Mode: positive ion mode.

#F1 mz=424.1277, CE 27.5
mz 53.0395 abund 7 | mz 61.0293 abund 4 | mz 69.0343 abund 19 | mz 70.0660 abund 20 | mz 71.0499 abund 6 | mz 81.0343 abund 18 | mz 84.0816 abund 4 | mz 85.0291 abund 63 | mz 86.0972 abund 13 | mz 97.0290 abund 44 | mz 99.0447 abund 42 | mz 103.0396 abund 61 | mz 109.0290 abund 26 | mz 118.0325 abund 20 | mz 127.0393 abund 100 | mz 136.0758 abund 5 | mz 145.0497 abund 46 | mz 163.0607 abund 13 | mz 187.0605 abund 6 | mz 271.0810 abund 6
The ion is C16H26NO10S+. Likely class: Saccharolipids.
Peaks: 53.0395 C4H5+; 61.0293 C2H5O2+; 69.0343 C4H5O+; 70.0660 C4H8N+; 71.0499 C4H7O+; 81.0343 C5H5O+; 84.0816 C5H10N+; 85.0291 C4H5O2+; 86.0972 C5H12N+; 97.0290 C5H5O2+; 99.0447 C5H7O2+; 103.0396 C4H7O3+; 109.0290 C6H5O2+; 118.0325 C4H8NOS+; 127.0393 C6H7O3+; 136.0758 C8H10NO+; 145.0497 C6H9O4+; 163.0607 C6H11O5+; 187.0605 C8H11O5+; 271.0810 C12H15O7+

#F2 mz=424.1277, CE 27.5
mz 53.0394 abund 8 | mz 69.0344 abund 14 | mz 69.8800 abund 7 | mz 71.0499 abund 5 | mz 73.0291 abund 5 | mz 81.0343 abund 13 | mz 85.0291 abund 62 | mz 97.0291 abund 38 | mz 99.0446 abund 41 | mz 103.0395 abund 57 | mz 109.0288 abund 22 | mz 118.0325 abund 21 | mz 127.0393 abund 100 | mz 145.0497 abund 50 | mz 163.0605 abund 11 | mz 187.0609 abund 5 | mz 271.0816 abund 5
The ion is C16H26NO10S+. Likely class: Saccharolipids.
Peaks: 53.0394 C4H5+; 69.0344 C4H5O+; 71.0499 C4H7O+; 73.0291 C3H5O2+; 81.0343 C5H5O+; 85.0291 C4H5O2+; 97.0291 C5H5O2+; 99.0446 C5H7O2+; 103.0395 C4H7O3+; 109.0288 C6H5O2+; 118.0325 C4H8NOS+; 127.0393 C6H7O3+; 145.0497 C6H9O4+; 163.0605 C6H11O5+; 187.0609 C8H11O5+; 271.0816 C12H15O7+

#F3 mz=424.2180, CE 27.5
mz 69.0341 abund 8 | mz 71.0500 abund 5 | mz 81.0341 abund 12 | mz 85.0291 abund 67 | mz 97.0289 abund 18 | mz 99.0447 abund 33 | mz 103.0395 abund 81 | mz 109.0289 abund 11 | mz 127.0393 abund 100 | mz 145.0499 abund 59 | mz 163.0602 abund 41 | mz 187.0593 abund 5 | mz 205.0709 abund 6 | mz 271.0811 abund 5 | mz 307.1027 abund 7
Likely formula C18H30O10 ([M+NH4]+, ion C18H34NO10+). Likely class: Saccharolipids.
Candidates for C18H30O10 [M+NH4]+, with the chance of each: CCC=CCCOC1OC(COC(=O)CC(C)(O)CC(=O)O)C(O)C(O)C1O (in silico) 0.16; none of these 0.84
Peaks: 69.0341 C4H5O+; 71.0500 C4H7O+; 81.0341 C5H5O+; 85.0291 C4H5O2+; 97.0289 C5H5O2+; 99.0447 C5H7O2+; 103.0395 C4H7O3+; 109.0289 C6H5O2+; 127.0393 C6H7O3+; 145.0499 C6H9O4+; 163.0602 C6H11O5+; 205.0709 C8H13O6+; 307.1027 C12H19O9+

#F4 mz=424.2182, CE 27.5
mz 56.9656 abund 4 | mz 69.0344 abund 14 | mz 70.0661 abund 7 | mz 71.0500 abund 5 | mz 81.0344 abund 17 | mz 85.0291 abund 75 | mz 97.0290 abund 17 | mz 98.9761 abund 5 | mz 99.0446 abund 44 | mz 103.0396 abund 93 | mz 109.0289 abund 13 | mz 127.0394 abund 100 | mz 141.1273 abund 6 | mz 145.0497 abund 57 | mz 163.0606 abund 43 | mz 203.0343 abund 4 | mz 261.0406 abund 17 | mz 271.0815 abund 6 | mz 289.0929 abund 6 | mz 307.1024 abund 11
Likely formula C18H30O10 ([M+NH4]+, ion C18H34NO10+). Likely class: Saccharolipids.
Candidates for C18H30O10 [M+NH4]+, with the chance of each: CCC=CCCOC1OC(COC(=O)CC(C)(O)CC(=O)O)C(O)C(O)C1O (in silico) 0.16; none of these 0.84
Peaks: 69.0344 C4H5O+; 71.0500 C4H7O+; 81.0344 C5H5O+; 85.0291 C4H5O2+; 97.0290 C5H5O2+; 99.0446 C5H7O2+; 103.0396 C4H7O3+; 109.0289 C6H5O2+; 127.0394 C6H7O3+; 141.1273 C9H17O+; 145.0497 C6H9O4+; 163.0606 C6H11O5+; 203.0343 C11H7O4+; 307.1024 C12H19O9+

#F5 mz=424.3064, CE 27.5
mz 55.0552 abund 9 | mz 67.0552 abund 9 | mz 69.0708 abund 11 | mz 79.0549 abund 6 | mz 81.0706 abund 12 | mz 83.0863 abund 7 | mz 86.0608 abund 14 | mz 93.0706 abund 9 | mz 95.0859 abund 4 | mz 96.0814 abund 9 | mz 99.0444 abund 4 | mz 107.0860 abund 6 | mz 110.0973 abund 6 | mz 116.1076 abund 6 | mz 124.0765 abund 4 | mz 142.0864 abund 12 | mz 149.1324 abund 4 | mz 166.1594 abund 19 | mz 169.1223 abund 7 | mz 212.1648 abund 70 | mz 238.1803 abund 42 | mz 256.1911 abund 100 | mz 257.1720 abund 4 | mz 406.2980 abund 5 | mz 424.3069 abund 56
Best ion formula, uncertain: C24H42NO5+.
Peaks: 55.0552 C4H7+; 67.0552 C5H7+; 69.0708 C5H9+; 79.0549 C6H7+; 81.0706 C6H9+; 83.0863 C6H11+; 86.0608 C4H8NO+; 93.0706 C7H9+; 95.0859 C7H11+; 96.0814 C6H10N+; 99.0444 C5H7O2+; 107.0860 C8H11+; 110.0973 C7H12N+; 116.1076 C6H14NO+; 124.0765 C7H10NO+; 142.0864 C7H12NO2+; 149.1324 C11H17+; 166.1594 C11H20N+; 169.1223 C10H17O2+; 212.1648 C12H22NO2+; 238.1803 C14H24NO2+; 256.1911 C14H26NO3+; 424.3069 precursor

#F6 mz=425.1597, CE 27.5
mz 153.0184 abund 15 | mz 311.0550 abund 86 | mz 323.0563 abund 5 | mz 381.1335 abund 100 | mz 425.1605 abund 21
The ion is C24H25O7+.
Peaks: 153.0184 C7H5O4+; 311.0550 C17H11O6+; 323.0563 C18H11O6+; 381.1335 C22H21O6+; 425.1605 precursor

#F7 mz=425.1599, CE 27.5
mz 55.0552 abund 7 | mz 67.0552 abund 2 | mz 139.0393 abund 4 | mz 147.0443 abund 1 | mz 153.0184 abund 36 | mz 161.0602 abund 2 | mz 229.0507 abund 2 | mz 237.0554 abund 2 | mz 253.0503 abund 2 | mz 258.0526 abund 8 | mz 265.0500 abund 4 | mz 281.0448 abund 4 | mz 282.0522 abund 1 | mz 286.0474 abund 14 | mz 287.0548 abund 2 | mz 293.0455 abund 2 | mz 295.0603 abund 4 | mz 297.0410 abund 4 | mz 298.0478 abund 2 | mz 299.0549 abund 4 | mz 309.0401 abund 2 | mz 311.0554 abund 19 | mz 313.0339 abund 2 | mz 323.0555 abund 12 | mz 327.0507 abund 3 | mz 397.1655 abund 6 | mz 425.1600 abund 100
The ion is C24H25O7+.
Peaks: 55.0552 C4H7+; 67.0552 C5H7+; 139.0393 C7H7O3+; 147.0443 C9H7O2+; 153.0184 C7H5O4+; 161.0602 C10H9O2+; 229.0507 C13H9O4+; 237.0554 C15H9O3+; 253.0503 C15H9O4+; 258.0526 C14H10O5+•; 265.0500 C16H9O4+; 281.0448 C16H9O5+; 286.0474 C15H10O6+•; 287.0548 C15H11O6+; 293.0455 C17H9O5+; 295.0603 C17H11O5+; 297.0410 C16H9O6+; 299.0549 C16H11O6+; 309.0401 C17H9O6+; 311.0554 C17H11O6+; 323.0555 C18H11O6+; 327.0507 C17H11O7+; 397.1655 C23H25O6+; 425.1600 precursor

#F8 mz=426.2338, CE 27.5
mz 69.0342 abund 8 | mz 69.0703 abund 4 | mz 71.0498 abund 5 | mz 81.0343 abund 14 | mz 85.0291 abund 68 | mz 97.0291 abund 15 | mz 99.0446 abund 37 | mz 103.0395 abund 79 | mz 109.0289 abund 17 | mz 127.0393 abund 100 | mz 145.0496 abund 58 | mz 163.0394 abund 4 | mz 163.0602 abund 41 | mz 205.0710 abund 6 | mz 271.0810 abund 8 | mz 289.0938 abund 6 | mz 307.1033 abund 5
Likely formula C18H32O10 ([M+NH4]+, ion C18H36NO10+). Likely class: Saccharolipids.
Peaks: 69.0342 C4H5O+; 69.0703 C5H9+; 71.0498 C4H7O+; 81.0343 C5H5O+; 85.0291 C4H5O2+; 97.0291 C5H5O2+; 99.0446 C5H7O2+; 103.0395 C4H7O3+; 109.0289 C6H5O2+; 127.0393 C6H7O3+; 145.0496 C6H9O4+; 163.0394 C9H7O3+; 163.0602 C6H11O5+; 205.0710 C8H13O6+

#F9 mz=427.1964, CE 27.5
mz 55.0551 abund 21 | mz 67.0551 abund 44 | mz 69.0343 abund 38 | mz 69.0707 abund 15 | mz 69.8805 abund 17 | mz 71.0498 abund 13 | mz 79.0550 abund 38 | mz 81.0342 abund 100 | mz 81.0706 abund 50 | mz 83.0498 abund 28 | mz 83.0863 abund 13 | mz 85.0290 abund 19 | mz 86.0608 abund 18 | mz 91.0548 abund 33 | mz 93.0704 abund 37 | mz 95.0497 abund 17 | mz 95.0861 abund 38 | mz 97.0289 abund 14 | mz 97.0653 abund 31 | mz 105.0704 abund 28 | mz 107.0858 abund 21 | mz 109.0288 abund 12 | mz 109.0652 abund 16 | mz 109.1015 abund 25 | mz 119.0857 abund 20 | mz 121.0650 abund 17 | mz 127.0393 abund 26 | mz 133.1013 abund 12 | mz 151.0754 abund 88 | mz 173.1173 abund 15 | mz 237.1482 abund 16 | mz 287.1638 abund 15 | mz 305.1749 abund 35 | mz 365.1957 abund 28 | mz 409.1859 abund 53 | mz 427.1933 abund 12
The ion is C21H31O9+.
Peaks: 55.0551 C4H7+; 67.0551 C5H7+; 69.0343 C4H5O+; 69.0707 C5H9+; 71.0498 C4H7O+; 79.0550 C6H7+; 81.0342 C5H5O+; 81.0706 C6H9+; 83.0498 C5H7O+; 83.0863 C6H11+; 85.0290 C4H5O2+; 91.0548 C7H7+; 93.0704 C7H9+; 95.0497 C6H7O+; 95.0861 C7H11+; 97.0289 C5H5O2+; 97.0653 C6H9O+; 105.0704 C8H9+; 107.0858 C8H11+; 109.0288 C6H5O2+; 109.0652 C7H9O+; 109.1015 C8H13+; 119.0857 C9H11+; 121.0650 C8H9O+; 127.0393 C6H7O3+; 133.1013 C10H13+; 151.0754 C9H11O2+; 173.1173 C9H17O3+; 237.1482 C14H21O3+; 287.1638 C18H23O3+; 305.1749 C18H25O4+; 365.1957 C20H29O6+; 409.1859 C21H29O8+; 427.1933 precursor

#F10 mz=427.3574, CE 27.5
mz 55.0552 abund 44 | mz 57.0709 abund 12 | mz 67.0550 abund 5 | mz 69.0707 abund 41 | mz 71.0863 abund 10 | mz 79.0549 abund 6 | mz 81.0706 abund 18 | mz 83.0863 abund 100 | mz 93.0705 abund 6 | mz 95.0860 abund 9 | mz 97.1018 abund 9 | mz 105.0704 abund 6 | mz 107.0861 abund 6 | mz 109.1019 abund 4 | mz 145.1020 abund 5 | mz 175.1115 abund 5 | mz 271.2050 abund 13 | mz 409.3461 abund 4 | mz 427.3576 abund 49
Likely formula C29H46O2 ([M+H]+, ion C29H47O2+). Likely class: Steroids and steroid derivatives.
Candidates for C29H46O2 [M+H]+, with the chance of each: 6-Hydroxystigmasta-4,22-dien-3-one, CCC(C=CC(C)C1CCC2C3CC(O)C4=CC(=O)CCC4(C)C3CCC12C)C(C)C 0.10; 7-Oxostigmasterol, CCC(C=CC(C)C1CCC2C3C(=O)C=C4CC(O)CCC4(C)C3CCC12C)C(C)C 0.10; CCC(C=CC(C)C1CCC2C3CC(=O)C4CC5OC5CC4(C)C3CCC12C)C(C)C 0.07; CCC(C=CC(C)C1CCC2C3CC=C4CC(O)CC(=O)C4(C)C3CCC12C)C(C)C 0.04; none of these 0.69
Peaks: 55.0552 C4H7+; 57.0709 C4H9+; 67.0550 C5H7+; 69.0707 C5H9+; 71.0863 C5H11+; 79.0549 C6H7+; 81.0706 C6H9+; 83.0863 C6H11+; 93.0705 C7H9+; 95.0860 C7H11+; 97.1018 C7H13+; 105.0704 C8H9+; 107.0861 C8H11+; 109.1019 C8H13+; 145.1020 C11H13+; 175.1115 C12H15O+; 427.3576 precursor

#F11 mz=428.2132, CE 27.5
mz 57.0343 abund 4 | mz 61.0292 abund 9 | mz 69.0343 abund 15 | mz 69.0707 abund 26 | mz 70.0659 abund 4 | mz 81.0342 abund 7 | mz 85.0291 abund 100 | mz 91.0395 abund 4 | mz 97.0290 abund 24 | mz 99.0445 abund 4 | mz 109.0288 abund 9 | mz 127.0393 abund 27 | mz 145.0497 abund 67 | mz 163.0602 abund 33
Likely formula C17H30O11 ([M+NH4]+, ion C17H34NO11+). Likely class: Fatty Acyls.
Candidates for C17H30O11 [M+NH4]+, with the chance of each: CC(C)=CCOC1OC(COC2OC(CO)C(O)C(O)C2O)C(O)C(O)C1O 0.35; Lentztrehalose B, CC(C)=CCOC1C(CO)OC(OC2OC(CO)C(O)C(O)C2O)C(O)C1O 0.03; none of these 0.62
Peaks: 57.0343 C3H5O+; 61.0292 C2H5O2+; 69.0343 C4H5O+; 69.0707 C5H9+; 81.0342 C5H5O+; 85.0291 C4H5O2+; 91.0395 C3H7O3+; 97.0290 C5H5O2+; 99.0445 C5H7O2+; 109.0288 C6H5O2+; 127.0393 C6H7O3+; 145.0497 C6H9O4+; 163.0602 C6H11O5+

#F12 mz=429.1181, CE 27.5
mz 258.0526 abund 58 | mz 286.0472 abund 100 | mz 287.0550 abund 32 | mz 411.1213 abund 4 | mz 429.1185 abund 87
Best ion formula, uncertain: C22H21O9+.
Peaks: 258.0526 C14H10O5+•; 286.0472 C15H10O6+•; 287.0550 C15H11O6+; 429.1185 precursor

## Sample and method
Source given for the study: Juncus setchuensis
Mass spectrometer: Q Exactive
Data set: Reference metabolome of Juncus setchuensis, several tissues, redundant spectra removed
